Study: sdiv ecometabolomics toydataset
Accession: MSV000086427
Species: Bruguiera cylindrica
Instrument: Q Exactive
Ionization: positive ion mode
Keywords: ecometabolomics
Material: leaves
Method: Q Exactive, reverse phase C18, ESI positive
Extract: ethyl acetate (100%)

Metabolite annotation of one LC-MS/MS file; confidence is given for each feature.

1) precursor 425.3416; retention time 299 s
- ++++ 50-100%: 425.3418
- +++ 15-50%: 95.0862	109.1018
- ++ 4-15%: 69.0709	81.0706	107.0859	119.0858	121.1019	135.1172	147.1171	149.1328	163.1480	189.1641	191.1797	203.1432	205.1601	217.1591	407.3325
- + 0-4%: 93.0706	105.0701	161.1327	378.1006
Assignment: The ion is C29H45O2+. Estimated probability 0.90.
Annotated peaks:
  69.0709 C5H9+
  81.0706 C6H9+
  93.0706 C7H9+
  95.0862 C7H11+
  105.0701 C8H9+
  107.0859 C8H11+
  109.1018 C8H13+
  119.0858 C9H11+
  135.1172 C10H15+
  147.1171 C11H15+
  149.1328 C11H17+
  161.1327 C12H17+
  163.1480 C12H19+
  189.1641 C14H21+
  191.1797 C14H23+
  203.1432 C14H19O+
  205.1601 C14H21O+
  217.1591 C15H21O+
  407.3325 C29H43O+
  425.3418 C29H45O2+ (precursor)

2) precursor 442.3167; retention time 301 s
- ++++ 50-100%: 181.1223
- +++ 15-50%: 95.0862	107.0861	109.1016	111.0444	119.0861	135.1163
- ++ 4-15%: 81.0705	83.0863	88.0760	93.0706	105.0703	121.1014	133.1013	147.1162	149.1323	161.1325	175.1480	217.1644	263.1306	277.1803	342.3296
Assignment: Ion C24H44NO6+, likely [M+NH4]+ of C24H40O6; structure open. Estimated probability 0.90.
Annotated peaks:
  81.0705 C6H9+
  83.0863 C6H11+
  93.0706 C7H9+
  95.0862 C7H11+
  105.0703 C8H9+
  107.0861 C8H11+
  109.1016 C8H13+
  111.0444 C6H7O2+
  119.0861 C9H11+
  133.1013 C10H13+
  149.1323 C11H17+
  161.1325 C12H17+
  175.1480 C13H19+
  181.1223 C11H17O2+

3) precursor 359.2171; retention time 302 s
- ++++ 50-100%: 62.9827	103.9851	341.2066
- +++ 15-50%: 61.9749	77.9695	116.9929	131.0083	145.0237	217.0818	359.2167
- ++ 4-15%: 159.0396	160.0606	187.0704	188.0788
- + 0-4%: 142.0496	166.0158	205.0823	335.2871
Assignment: Unknown.

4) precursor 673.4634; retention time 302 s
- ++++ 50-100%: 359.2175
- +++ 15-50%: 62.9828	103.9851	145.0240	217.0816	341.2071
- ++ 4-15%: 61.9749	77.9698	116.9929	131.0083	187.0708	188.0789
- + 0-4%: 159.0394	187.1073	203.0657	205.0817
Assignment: Unassigned.

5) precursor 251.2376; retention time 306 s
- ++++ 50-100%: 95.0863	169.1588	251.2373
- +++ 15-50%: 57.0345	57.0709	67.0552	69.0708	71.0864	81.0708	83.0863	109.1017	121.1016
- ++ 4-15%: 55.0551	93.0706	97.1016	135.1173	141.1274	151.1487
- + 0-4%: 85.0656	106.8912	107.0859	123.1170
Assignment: The ion is C17H31O+. Likely class: Organooxygen compounds. Estimated probability 1.00.
Annotated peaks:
  55.0551 C4H7+
  57.0345 C3H5O+
  57.0709 C4H9+
  67.0552 C5H7+
  69.0708 C5H9+
  71.0864 C5H11+
  81.0708 C6H9+
  83.0863 C6H11+
  93.0706 C7H9+
  95.0863 C7H11+
  97.1016 C7H13+
  109.1017 C8H13+
  135.1173 C10H15+
  141.1274 C9H17O+
  151.1487 C11H19+
  169.1588 C11H21O+
  251.2373 C17H31O+ (precursor)

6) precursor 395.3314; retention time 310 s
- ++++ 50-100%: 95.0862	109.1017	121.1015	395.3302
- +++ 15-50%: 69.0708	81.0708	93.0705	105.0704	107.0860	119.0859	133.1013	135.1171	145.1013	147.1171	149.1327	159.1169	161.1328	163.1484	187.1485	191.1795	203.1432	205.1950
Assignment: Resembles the [M+H-H2O]+ spectrum of Beta-Boswellic acid (CC1CCC2(C)CCC3(C)C(=CCC4C5(C)CCC(O)C(C)(C(=O)O)C5CCC43C)C2C1C, m/z 439.3571); the precursor differs by -C2H4O. Ion formula C28H43O+. The scaffold is a hypothesis.
Annotated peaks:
  69.0708 C5H9+
  81.0708 C6H9+
  93.0705 C7H9+
  95.0862 C7H11+
  105.0704 C8H9+
  107.0860 C8H11+
  109.1017 C8H13+
  119.0859 C9H11+
  133.1013 C10H13+
  135.1171 C10H15+
  145.1013 C11H13+
  147.1171 C11H15+
  149.1327 C11H17+
  159.1169 C12H15+
  161.1328 C12H17+
  163.1484 C12H19+
  187.1485 C14H19+
  191.1795 C14H23+
  203.1432 C14H19O+
  205.1950 C15H25+
  395.3302 C28H43O+ (precursor)

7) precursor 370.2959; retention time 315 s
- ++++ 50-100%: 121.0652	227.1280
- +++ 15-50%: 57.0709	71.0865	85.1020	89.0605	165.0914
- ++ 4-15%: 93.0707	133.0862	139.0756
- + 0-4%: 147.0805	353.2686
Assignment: Ion C21H40NO4+, likely [M+NH4]+ of C21H36O4; structure open. Likely class: Phenol ethers. Estimated probability 0.97.
Annotated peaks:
  57.0709 C4H9+
  71.0865 C5H11+
  85.1020 C6H13+
  93.0707 C7H9+
  121.0652 C8H9O+
  139.0756 C8H11O2+
  165.0914 C10H13O2+
  227.1280 C12H19O4+
Ranked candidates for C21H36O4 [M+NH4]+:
  CCCCCCC(C)(C)c1ccc(OCCOCCOCCO)cc1: 29%
  other: 71%

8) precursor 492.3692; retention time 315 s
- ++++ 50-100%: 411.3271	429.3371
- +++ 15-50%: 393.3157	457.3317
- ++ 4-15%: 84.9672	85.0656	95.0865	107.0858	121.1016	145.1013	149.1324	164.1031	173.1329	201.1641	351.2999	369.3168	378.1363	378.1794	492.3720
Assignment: Ion C29H50NO5+, likely [M+NH4]+ of C29H46O5; structure open. Estimated probability 0.94.
Annotated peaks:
  85.0656 C5H9O+
  95.0865 C7H11+
  107.0858 C8H11+
  145.1013 C11H13+
  149.1324 C11H17+
  173.1329 C13H17+
  201.1641 C15H21+
  369.3168 C26H41O+
  393.3157 C28H41O+
  411.3271 C28H43O2+
  429.3371 C28H45O3+
  457.3317 C29H45O4+
  492.3720 C29H50NO5+ (precursor)

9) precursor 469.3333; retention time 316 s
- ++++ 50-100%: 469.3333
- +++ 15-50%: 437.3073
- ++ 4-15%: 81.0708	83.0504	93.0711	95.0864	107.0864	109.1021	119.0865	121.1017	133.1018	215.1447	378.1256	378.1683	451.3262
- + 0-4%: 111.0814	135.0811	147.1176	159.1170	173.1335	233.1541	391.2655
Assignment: The ion is C30H45O4+. Estimated probability 0.98.
Annotated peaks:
  81.0708 C6H9+
  83.0504 C5H7O+
  93.0711 C7H9+
  95.0864 C7H11+
  107.0864 C8H11+
  109.1021 C8H13+
  111.0814 C7H11O+
  119.0865 C9H11+
  133.1018 C10H13+
  135.0811 C9H11O+
  147.1176 C11H15+
  159.1170 C12H15+
  173.1335 C13H17+
  215.1447 C15H19O+
  233.1541 C15H21O2+
  391.2655 C27H35O2+
  437.3073 C29H41O3+
  469.3333 C30H45O4+ (precursor)

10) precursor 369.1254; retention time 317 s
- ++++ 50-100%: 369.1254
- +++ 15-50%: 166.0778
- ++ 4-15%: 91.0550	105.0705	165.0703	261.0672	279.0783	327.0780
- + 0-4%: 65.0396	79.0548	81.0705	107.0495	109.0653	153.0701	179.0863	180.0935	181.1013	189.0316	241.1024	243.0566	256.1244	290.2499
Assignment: The ion is C21H22O4P+. Likely class: Organic phosphoric acids and derivatives. Estimated probability 1.00.
Annotated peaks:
  65.0396 C5H5+
  79.0548 C6H7+
  81.0705 C6H9+
  91.0550 C7H7+
  105.0705 C8H9+
  107.0495 C7H7O+
  109.0653 C7H9O+
  153.0701 C12H9+
  165.0703 C13H9+
  166.0778 C13H10+•
  179.0863 C14H11+
  181.1013 C14H13+
  189.0316 C7H10O4P+
  241.1024 C19H13+
  256.1244 C20H16+•
  261.0672 C14H14O3P+
  279.0783 C14H16O4P+
  327.0780 C18H16O4P+
  369.1254 C21H22O4P+ (precursor)

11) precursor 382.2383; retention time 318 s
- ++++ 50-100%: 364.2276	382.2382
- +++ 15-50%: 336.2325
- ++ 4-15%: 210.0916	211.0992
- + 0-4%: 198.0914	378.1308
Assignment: Ion C24H32NO3+, likely [M+H]+ of C24H31NO3; structure open. Likely class: Indoles and derivatives. Estimated probability 0.94.
Annotated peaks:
  198.0914 C13H12NO+
  210.0916 C14H12NO+
  336.2325 C23H30NO+
  364.2276 C24H30NO2+
  382.2382 C24H32NO3+ (precursor)
Ranked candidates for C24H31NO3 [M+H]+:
  Cc1c(O)cc2c([nH]c3ccccc32)c1CCCCCCCCCCC(=O)O (in silico): 20%
  O=C1C=CC(=CC=C2C=CN(CCCCCCCCCCC(=O)O)C=C2)C=C1 (in silico): 3%
  other: 77%

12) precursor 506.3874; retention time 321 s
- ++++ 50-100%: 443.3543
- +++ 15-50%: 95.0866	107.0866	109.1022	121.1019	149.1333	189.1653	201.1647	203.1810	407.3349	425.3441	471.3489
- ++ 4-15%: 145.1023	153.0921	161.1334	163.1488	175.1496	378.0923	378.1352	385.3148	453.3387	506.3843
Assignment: Ion C30H52NO5+, likely [M+NH4]+ of C30H48O5; structure open. Estimated probability 0.99.
Annotated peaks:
  95.0866 C7H11+
  107.0866 C8H11+
  109.1022 C8H13+
  145.1023 C11H13+
  149.1333 C11H17+
  153.0921 C9H13O2+
  161.1334 C12H17+
  163.1488 C12H19+
  175.1496 C13H19+
  189.1653 C14H21+
  201.1647 C15H21+
  203.1810 C15H23+
  425.3441 C29H45O2+
  443.3543 C29H47O3+
  453.3387 C30H45O3+
  471.3489 C30H47O4+
  506.3843 C30H52NO5+ (precursor)

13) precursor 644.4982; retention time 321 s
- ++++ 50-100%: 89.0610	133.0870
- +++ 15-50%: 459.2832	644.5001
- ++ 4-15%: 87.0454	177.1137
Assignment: Ion C32H70NO11+, likely [M+NH4]+ of C32H66O11; structure open. Likely class: Organooxygen compounds. Estimated probability 0.90.
Annotated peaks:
  87.0454 C4H7O2+
  89.0610 C4H9O2+
  133.0870 C6H13O3+
  177.1137 C8H17O4+
  459.2832 C20H43O11+
  644.5001 C32H70NO11+ (precursor)
Ranked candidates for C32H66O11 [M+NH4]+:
  CCCCCCCCCCCCOCCOCCOCCOCCOCCOCCOCCOCCOCCOCCO: 37%
  CC(C)CC(C)CC(CC(C)C)OCCOCCOCCOCCOCCOCCOCCOCCOCCOCCO: 6%
  CCCCCCCCCCC(C)OCCOCCOCCOCCOCCOCCOCCOCCOCCOCCO (in silico): 4%
  other: 53%

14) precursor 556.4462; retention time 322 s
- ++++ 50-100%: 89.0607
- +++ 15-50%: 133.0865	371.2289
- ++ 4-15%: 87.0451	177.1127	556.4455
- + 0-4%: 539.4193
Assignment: Ion C28H62NO9+, likely [M+NH4]+ of C28H58O9; structure open. Likely class: Organooxygen compounds. Estimated probability 0.98.
Annotated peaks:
  87.0451 C4H7O2+
  89.0607 C4H9O2+
  133.0865 C6H13O3+
  177.1127 C8H17O4+
  371.2289 C16H35O9+
  556.4455 C28H62NO9+ (precursor)
Ranked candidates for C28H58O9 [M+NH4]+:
  Octaethylene glycol monododecyl ether, CCCCCCCCCCCCOCCOCCOCCOCCOCCOCCOCCOCCO: 54%
  other: 46%

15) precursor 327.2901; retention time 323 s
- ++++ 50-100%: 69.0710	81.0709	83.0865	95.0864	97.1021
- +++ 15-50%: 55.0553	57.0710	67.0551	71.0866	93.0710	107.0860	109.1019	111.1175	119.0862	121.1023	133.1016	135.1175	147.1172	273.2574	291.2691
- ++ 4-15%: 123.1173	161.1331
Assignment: Level 3: related to the [M+H]+ ion of Methyl 12-hydroxyoctadecanoate, CCCCCCC(O)CCCCCCCCCCC(=O)OC, with +C (+12.0000 Da). Formula C20H38O3, [M+H]+. Treat the relationship as a lead only.
Annotated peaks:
  55.0553 C4H7+
  57.0710 C4H9+
  67.0551 C5H7+
  69.0710 C5H9+
  71.0866 C5H11+
  81.0709 C6H9+
  83.0865 C6H11+
  93.0710 C7H9+
  95.0864 C7H11+
  97.1021 C7H13+
  107.0860 C8H11+
  109.1019 C8H13+
  111.1175 C8H15+
  119.0862 C9H11+
  123.1173 C9H15+
  133.1016 C10H13+
  135.1175 C10H15+
  147.1172 C11H15+
  161.1331 C12H17+

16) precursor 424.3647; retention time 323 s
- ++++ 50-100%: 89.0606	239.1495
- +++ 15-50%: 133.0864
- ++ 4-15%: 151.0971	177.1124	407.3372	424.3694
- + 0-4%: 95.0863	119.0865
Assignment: [M+NH4]+ of C22H46O6: Laureth-5, CCCCCCCCCCCCOCCOCCOCCOCCOCCO, or an isomer much like it. Likely class: Organooxygen compounds. Estimated probability 0.91.
Annotated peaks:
  151.0971 C6H15O4+
  239.1495 C10H23O6+
  407.3372 C22H47O6+
  424.3694 C22H50NO6+ (precursor)
Ranked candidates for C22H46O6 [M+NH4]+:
  Laureth-5, CCCCCCCCCCCCOCCOCCOCCOCCOCCO: 45%
  other: 55%

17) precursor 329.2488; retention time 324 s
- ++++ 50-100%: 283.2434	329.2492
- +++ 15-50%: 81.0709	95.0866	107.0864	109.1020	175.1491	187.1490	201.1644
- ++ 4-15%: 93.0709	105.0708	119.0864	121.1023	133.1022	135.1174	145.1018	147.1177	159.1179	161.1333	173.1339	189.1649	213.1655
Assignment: The ion is C22H33O2+. Estimated probability 0.99.
Annotated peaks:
  81.0709 C6H9+
  93.0709 C7H9+
  95.0866 C7H11+
  105.0708 C8H9+
  107.0864 C8H11+
  109.1020 C8H13+
  119.0864 C9H11+
  133.1022 C10H13+
  135.1174 C10H15+
  145.1018 C11H13+
  147.1177 C11H15+
  159.1179 C12H15+
  161.1333 C12H17+
  173.1339 C13H17+
  175.1491 C13H19+
  187.1490 C14H19+
  189.1649 C14H21+
  201.1644 C15H21+
  213.1655 C16H21+
  283.2434 C21H31+
  329.2492 C22H33O2+ (precursor)

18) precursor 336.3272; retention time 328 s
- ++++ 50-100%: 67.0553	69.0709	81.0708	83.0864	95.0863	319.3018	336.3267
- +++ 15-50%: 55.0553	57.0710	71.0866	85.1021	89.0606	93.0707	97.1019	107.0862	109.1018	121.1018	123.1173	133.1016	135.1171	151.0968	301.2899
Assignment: The ion is C22H42NO+. Estimated probability 0.99.
Annotated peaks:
  55.0553 C4H7+
  57.0710 C4H9+
  67.0553 C5H7+
  69.0709 C5H9+
  71.0866 C5H11+
  81.0708 C6H9+
  83.0864 C6H11+
  85.1021 C6H13+
  93.0707 C7H9+
  95.0863 C7H11+
  97.1019 C7H13+
  107.0862 C8H11+
  109.1018 C8H13+
  123.1173 C9H15+
  133.1016 C10H13+
  135.1171 C10H15+
  301.2899 C22H37+
  319.3018 C22H39O+
  336.3267 C22H42NO+ (precursor)

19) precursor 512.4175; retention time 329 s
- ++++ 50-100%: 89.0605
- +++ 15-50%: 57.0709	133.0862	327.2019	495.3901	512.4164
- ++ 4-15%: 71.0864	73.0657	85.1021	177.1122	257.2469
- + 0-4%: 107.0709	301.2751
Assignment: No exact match. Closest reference: Polidocanol, CCCCCCCCCCCCOCCOCCOCCOCCOCCOCCOCCOCCOCCO ([M+NH4]+ 600.4681), shifted by -88.0524 (-C4H8O2). So [M+NH4]+ of C26H54O8. The scaffold is a hypothesis.
Annotated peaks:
  57.0709 C4H9+
  71.0864 C5H11+
  73.0657 C4H9O+
  85.1021 C6H13+
  89.0605 C4H9O2+
  107.0709 C4H11O3+
  133.0862 C6H13O3+
  177.1122 C8H17O4+
  327.2019 C14H31O8+
  495.3901 C26H55O8+
  512.4164 C26H58NO8+ (precursor)

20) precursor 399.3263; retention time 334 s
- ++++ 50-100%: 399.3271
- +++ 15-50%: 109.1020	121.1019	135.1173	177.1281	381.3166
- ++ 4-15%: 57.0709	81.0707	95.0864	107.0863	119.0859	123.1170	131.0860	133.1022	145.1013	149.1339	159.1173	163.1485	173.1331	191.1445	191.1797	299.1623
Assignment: The ion is C27H43O2+. Estimated probability 1.00.
Annotated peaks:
  57.0709 C4H9+
  81.0707 C6H9+
  95.0864 C7H11+
  107.0863 C8H11+
  109.1020 C8H13+
  119.0859 C9H11+
  123.1170 C9H15+
  131.0860 C10H11+
  133.1022 C10H13+
  135.1173 C10H15+
  145.1013 C11H13+
  149.1339 C11H17+
  159.1173 C12H15+
  163.1485 C12H19+
  173.1331 C13H17+
  177.1281 C12H17O+
  191.1445 C13H19O+
  191.1797 C14H23+
  381.3166 C27H41O+
  399.3271 C27H43O2+ (precursor)

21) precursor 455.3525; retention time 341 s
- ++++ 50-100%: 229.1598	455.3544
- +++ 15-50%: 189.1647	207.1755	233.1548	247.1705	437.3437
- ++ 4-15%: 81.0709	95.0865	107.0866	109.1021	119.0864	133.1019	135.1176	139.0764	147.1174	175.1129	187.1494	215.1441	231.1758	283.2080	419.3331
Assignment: The ion is C30H47O3+. Likely class: Prenol lipids. Estimated probability 1.00.
Annotated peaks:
  81.0709 C6H9+
  95.0865 C7H11+
  107.0866 C8H11+
  109.1021 C8H13+
  119.0864 C9H11+
  133.1019 C10H13+
  135.1176 C10H15+
  139.0764 C8H11O2+
  147.1174 C11H15+
  175.1129 C12H15O+
  187.1494 C14H19+
  189.1647 C14H21+
  207.1755 C14H23O+
  215.1441 C15H19O+
  229.1598 C16H21O+
  231.1758 C16H23O+
  233.1548 C15H21O2+
  247.1705 C16H23O2+
  283.2080 C20H27O+
  419.3331 C30H43O+
  437.3437 C30H45O2+
  455.3544 C30H47O3+ (precursor)

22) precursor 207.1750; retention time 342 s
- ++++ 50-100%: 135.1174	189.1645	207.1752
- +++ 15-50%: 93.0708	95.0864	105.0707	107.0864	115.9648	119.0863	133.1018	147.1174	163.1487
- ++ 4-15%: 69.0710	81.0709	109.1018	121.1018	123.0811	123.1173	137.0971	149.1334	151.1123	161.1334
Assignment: Level 3: related to the [M+H-2H2O]+ ion of 12-Hydroxy lauric acid, O=C(O)CCCCCCCCCCCO, with +C2H2 (+26.0157 Da). Ion formula C14H23O+. Most simply C2H2 more (two carbons and a double bond), position undetermined. The link is tentative. May be an in-source fragment of 21.
Annotated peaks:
  69.0710 C5H9+
  81.0709 C6H9+
  93.0708 C7H9+
  95.0864 C7H11+
  105.0707 C8H9+
  107.0864 C8H11+
  109.1018 C8H13+
  119.0863 C9H11+
  123.0811 C8H11O+
  123.1173 C9H15+
  133.1018 C10H13+
  135.1174 C10H15+
  137.0971 C9H13O+
  147.1174 C11H15+
  149.1334 C11H17+
  151.1123 C10H15O+
  161.1334 C12H17+
  163.1487 C12H19+
  189.1645 C14H21+
  207.1752 C14H23O+ (precursor)

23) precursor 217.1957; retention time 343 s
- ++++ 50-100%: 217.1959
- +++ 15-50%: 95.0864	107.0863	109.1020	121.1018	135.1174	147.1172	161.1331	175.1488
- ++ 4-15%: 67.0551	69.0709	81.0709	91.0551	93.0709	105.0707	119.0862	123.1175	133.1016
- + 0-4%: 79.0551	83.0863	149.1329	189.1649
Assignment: The ion is C16H25+. Estimated probability 1.00.
Annotated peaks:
  67.0551 C5H7+
  69.0709 C5H9+
  79.0551 C6H7+
  81.0709 C6H9+
  83.0863 C6H11+
  91.0551 C7H7+
  93.0709 C7H9+
  95.0864 C7H11+
  105.0707 C8H9+
  107.0863 C8H11+
  109.1020 C8H13+
  119.0862 C9H11+
  123.1175 C9H15+
  133.1016 C10H13+
  135.1174 C10H15+
  147.1172 C11H15+
  149.1329 C11H17+
  161.1331 C12H17+
  175.1488 C13H19+
  189.1649 C14H21+
  217.1959 C16H25+ (precursor)

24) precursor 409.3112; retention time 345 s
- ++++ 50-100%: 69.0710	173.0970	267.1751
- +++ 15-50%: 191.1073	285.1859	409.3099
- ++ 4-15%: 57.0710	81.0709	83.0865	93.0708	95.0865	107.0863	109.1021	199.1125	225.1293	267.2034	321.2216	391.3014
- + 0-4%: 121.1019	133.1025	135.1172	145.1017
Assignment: The ion is C28H41O2+. Estimated probability 1.00.
Annotated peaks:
  57.0710 C4H9+
  69.0710 C5H9+
  81.0709 C6H9+
  83.0865 C6H11+
  93.0708 C7H9+
  95.0865 C7H11+
  107.0863 C8H11+
  109.1021 C8H13+
  173.0970 C12H13O+
  191.1073 C12H15O2+
  199.1125 C14H15O+
  225.1293 C16H17O+
  267.1751 C19H23O+
  285.1859 C19H25O2+
  321.2216 C23H29O+
  391.3014 C28H39O+
  409.3099 C28H41O2+ (precursor)

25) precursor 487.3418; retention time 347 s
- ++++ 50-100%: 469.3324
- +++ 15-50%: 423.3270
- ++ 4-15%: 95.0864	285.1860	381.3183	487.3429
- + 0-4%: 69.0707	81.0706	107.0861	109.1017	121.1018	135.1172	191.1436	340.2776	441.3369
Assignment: The ion is C30H47O5+. Estimated probability 1.00.
Annotated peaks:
  95.0864 C7H11+
  285.1860 C19H25O2+
  381.3183 C27H41O+
  423.3270 C29H43O2+
  469.3324 C30H45O4+
  487.3429 C30H47O5+ (precursor)
